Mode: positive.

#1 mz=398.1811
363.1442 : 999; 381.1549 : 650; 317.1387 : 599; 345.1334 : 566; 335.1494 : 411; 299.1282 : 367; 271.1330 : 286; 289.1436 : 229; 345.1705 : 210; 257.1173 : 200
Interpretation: Composition C19H28NO8+; not identified further. (p = 1.00). Elutes at 4.7 min.

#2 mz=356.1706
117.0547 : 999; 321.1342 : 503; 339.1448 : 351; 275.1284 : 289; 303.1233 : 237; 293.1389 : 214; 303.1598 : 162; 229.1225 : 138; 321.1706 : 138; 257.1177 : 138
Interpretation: C17H26NO7+; most likely C17H22O7 as [M+NH4]+. No structure assigned. (p = 0.99). Elutes at 4.8 min.

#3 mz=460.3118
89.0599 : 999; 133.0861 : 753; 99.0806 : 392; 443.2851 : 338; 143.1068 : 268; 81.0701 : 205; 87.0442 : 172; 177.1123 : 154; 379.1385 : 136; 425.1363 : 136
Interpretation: C20H46NO10+; most likely C20H42O10 as [M+NH4]+. No structure assigned. (p = 0.98). Elutes at 4.8 min.

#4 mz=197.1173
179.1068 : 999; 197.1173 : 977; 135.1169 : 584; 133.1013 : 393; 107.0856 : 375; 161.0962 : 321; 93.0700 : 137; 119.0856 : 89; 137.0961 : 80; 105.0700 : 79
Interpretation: Level 2: Loliolide | C11H16O3 | [M+H]+ | CC1(C)CC(O)CC2(C)OC(=O)C=C12. Elutes at 4.8 min.

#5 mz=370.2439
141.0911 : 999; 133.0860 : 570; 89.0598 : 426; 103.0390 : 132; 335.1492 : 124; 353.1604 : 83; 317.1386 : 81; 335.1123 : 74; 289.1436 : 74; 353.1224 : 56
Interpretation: C16H36NO8+; most likely C16H32O8 as [M+NH4]+. No structure assigned. (p = 0.93). Elutes at 4.8 min.

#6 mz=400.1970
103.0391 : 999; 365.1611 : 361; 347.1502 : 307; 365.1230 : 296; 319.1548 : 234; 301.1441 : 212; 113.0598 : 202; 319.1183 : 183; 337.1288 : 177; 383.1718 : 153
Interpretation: C19H30NO8+; most likely C19H26O8 as [M+NH4]+. No structure assigned. (p = 0.94). Elutes at 4.8 min.

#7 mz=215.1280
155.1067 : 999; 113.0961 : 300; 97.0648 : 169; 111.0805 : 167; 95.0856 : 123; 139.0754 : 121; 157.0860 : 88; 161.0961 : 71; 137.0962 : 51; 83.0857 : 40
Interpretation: Composition C11H19O4+; not identified further. (p = 1.00). Elutes at 4.8 min.

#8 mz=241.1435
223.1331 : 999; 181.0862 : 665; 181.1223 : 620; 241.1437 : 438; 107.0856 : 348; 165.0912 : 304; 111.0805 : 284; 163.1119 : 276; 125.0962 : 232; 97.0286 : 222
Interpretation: C13H21O4+; most likely C13H20O4 as [M+H]+. No structure assigned. (p = 0.95). Elutes at 4.9 min.

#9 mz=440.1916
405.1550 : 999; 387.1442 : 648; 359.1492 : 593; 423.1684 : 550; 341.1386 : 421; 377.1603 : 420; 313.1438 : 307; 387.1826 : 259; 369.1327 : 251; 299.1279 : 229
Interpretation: C21H30NO9+; most likely C21H26O9 as [M+NH4]+. No structure assigned. (p = 0.95). Elutes at 4.9 min.

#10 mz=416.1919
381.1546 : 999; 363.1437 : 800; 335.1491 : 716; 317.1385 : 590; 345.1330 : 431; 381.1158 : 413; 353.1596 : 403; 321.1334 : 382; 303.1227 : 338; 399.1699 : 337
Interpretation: C19H30NO9+; most likely C19H26O9 as [M+NH4]+. No structure assigned. (p = 0.95). Elutes at 4.9 min.

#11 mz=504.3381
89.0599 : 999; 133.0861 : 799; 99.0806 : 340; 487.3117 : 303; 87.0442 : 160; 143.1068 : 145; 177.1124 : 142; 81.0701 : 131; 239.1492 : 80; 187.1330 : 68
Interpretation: C22H50NO11+; most likely C22H46O11 as [M+NH4]+. No structure assigned. (p = 0.99). Elutes at 4.9 min.

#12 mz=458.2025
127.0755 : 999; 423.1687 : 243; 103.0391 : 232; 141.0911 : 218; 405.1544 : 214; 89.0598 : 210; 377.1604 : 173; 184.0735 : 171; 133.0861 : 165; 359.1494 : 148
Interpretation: C21H32NO10+; most likely C21H28O10 as [M+NH4]+. No structure assigned. (p = 0.95). Elutes at 5.0 min.

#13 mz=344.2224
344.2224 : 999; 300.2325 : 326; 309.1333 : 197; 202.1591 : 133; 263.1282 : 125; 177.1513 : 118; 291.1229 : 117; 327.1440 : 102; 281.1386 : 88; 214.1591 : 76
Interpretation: Composition C21H30NO3+; not identified further. (p = 0.94). Elutes at 5.0 min.

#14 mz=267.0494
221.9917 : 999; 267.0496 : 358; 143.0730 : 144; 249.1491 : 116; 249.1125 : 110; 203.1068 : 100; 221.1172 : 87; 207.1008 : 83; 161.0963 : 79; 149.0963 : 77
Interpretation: C12H16BrN2+; most likely C12H15BrN2 as [M+H]+. No structure assigned. (p = 0.97). Elutes at 5.0 min.

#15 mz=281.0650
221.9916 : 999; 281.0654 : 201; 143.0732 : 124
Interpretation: Composition C13H18BrN2+; not identified further. (p = 0.99). Elutes at 5.0 min.
Structure candidates for C13H18BrN2 [M]+, most likely first: 2-(5-bromo-1H-indol-3-yl)ethyl-trimethylazanium, C[N+](C)(C)CCc1c[nH]c2ccc(Br)cc12 (0.07); C[N+](C)(C)CCc1c[nH]c2cc(Br)ccc12 (in silico) (0.06); something else (0.87)

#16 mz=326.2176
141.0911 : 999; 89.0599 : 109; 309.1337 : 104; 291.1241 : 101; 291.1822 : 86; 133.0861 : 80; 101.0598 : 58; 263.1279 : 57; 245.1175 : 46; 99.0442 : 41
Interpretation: C14H32NO7+; most likely C14H28O7 as [M+NH4]+. No structure assigned. (p = 0.95). Elutes at 5.0 min.

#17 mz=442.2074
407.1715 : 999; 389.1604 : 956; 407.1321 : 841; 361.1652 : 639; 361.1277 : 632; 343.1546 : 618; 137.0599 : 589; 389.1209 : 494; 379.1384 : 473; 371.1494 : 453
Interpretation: Composition C21H32NO9+; not identified further. (p = 0.99). Elutes at 5.0 min.

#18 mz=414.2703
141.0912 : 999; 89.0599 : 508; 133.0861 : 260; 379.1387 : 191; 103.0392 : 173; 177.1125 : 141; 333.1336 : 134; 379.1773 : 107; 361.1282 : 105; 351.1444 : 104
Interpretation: C18H40NO9+; most likely C18H36O9 as [M+NH4]+. No structure assigned. (p = 0.98). Elutes at 5.0 min.

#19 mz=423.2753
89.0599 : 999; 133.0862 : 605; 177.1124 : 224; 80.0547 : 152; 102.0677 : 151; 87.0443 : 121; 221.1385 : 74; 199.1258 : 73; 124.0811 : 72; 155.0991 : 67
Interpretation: Unassigned. Elutes at 5.0 min.

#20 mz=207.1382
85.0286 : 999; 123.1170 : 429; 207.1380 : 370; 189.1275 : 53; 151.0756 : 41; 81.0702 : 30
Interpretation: Composition C13H19O2+; not identified further. (p = 1.00). Elutes at 5.1 min.

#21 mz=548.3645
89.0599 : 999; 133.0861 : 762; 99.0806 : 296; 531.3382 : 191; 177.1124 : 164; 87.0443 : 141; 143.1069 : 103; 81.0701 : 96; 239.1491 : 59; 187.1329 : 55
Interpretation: Level 3: related to the [M+NH4]+ ion of undecaethylene glycol, OCCOCCOCCOCCOCCOCCOCCOCCOCCOCCOCCO, with +C2H4 (+28.0313 Da). Formula C24H50O12, [M+NH4]+. The formula is firmer than the structure. Elutes at 5.1 min.

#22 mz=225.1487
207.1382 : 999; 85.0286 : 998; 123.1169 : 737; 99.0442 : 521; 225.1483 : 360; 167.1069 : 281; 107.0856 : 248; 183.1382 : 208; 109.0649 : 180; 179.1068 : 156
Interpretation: Composition C13H21O3+; not identified further. (p = 1.00). Elutes at 5.1 min.

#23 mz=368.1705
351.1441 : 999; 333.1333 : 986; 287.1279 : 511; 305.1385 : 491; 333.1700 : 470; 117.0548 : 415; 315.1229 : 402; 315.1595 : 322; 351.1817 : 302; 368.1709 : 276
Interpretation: Composition C18H26NO7+; not identified further. (p = 1.00). Elutes at 5.2 min.

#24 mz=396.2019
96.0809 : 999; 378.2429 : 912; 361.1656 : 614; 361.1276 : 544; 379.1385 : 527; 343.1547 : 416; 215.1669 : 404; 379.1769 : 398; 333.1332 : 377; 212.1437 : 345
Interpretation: Composition C20H30NO7+; not identified further. (p = 1.00). Elutes at 5.2 min.

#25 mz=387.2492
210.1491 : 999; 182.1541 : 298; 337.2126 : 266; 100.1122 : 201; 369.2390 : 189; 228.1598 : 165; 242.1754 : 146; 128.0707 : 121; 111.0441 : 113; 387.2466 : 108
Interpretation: C19H35N2O6+; most likely C19H34N2O6 as [M+H]+. No structure assigned. (p = 1.00). Elutes at 5.2 min.

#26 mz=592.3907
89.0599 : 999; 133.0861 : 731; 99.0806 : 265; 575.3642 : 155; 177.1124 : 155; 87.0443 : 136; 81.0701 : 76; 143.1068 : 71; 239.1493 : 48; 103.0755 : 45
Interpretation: C26H58NO13+; most likely C26H54O13 as [M+NH4]+. No structure assigned. (p = 0.99). Elutes at 5.2 min.

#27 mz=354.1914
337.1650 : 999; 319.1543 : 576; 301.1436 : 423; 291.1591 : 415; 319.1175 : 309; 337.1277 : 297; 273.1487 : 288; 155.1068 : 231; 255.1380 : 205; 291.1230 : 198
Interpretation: C18H28NO6+; most likely C18H24O6 as [M+NH4]+. No structure assigned. (p = 0.96). Elutes at 5.2 min.

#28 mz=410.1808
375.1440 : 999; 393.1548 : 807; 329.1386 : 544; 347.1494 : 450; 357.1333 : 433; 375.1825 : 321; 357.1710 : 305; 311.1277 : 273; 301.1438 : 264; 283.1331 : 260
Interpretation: C20H28NO8+; most likely C20H24O8 as [M+NH4]+. No structure assigned. (p = 0.96). Elutes at 5.2 min.

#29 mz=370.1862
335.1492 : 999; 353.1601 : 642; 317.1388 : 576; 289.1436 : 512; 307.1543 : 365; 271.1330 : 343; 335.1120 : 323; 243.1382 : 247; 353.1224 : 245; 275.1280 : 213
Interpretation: C18H28NO7+; most likely C18H24O7 as [M+NH4]+. No structure assigned. (p = 0.98). Elutes at 5.3 min.

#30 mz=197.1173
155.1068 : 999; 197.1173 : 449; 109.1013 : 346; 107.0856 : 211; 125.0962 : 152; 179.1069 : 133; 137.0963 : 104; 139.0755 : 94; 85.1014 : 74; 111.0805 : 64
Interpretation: Composition C11H17O3+; not identified further. (p = 1.00). Elutes at 5.3 min.

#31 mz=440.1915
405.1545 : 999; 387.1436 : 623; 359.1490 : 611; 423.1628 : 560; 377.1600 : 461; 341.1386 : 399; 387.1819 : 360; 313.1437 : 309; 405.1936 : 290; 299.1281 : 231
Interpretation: C21H30NO9+; most likely C21H26O9 as [M+NH4]+. No structure assigned. (p = 0.98). Elutes at 5.3 min.

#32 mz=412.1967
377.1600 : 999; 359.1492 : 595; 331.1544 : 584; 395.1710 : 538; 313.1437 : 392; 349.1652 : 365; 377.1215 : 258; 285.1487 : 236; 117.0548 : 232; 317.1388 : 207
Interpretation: C20H30NO8+; most likely C20H26O8 as [M+NH4]+. No structure assigned. (p = 0.99). Elutes at 5.3 min.

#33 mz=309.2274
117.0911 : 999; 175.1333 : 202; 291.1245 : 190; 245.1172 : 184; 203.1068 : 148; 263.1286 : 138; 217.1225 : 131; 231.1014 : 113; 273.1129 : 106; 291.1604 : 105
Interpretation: C15H33O6+; most likely C15H32O6 as [M+H]+. No structure assigned. (p = 0.98). Elutes at 5.3 min.

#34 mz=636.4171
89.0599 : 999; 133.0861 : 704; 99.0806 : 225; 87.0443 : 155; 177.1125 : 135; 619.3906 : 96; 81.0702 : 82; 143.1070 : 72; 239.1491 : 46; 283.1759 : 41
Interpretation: C28H62NO14+; most likely C28H58O14 as [M+NH4]+. No structure assigned. (p = 0.99). Elutes at 5.3 min.

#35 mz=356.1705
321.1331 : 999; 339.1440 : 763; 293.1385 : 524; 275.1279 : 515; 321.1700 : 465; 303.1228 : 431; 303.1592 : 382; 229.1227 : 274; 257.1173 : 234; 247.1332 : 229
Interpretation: C17H26NO7+; most likely C17H22O7 as [M+NH4]+. No structure assigned. (p = 0.99). Elutes at 5.4 min.

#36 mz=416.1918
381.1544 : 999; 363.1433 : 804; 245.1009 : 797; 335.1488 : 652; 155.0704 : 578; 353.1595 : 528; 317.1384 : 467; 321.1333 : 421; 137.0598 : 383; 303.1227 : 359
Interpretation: Composition C19H30NO9+; not identified further. (p = 0.98). Elutes at 5.4 min.

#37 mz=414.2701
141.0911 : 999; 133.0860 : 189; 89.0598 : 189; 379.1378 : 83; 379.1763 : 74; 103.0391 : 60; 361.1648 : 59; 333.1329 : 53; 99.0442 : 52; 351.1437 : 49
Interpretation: C18H40NO9+; most likely C18H36O9 as [M+NH4]+. No structure assigned. (p = 0.98). Elutes at 5.4 min.

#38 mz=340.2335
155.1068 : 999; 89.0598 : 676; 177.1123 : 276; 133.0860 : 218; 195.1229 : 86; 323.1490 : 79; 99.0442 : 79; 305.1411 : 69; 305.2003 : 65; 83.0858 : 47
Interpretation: C15H34NO7+; most likely C15H30O7 as [M+NH4]+. No structure assigned. (p = 0.98). Elutes at 5.4 min.

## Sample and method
Source given for the study: Ocean Environmental Samples
Mass spectrometer: Q Exactive
Method: Q Exactive
Study: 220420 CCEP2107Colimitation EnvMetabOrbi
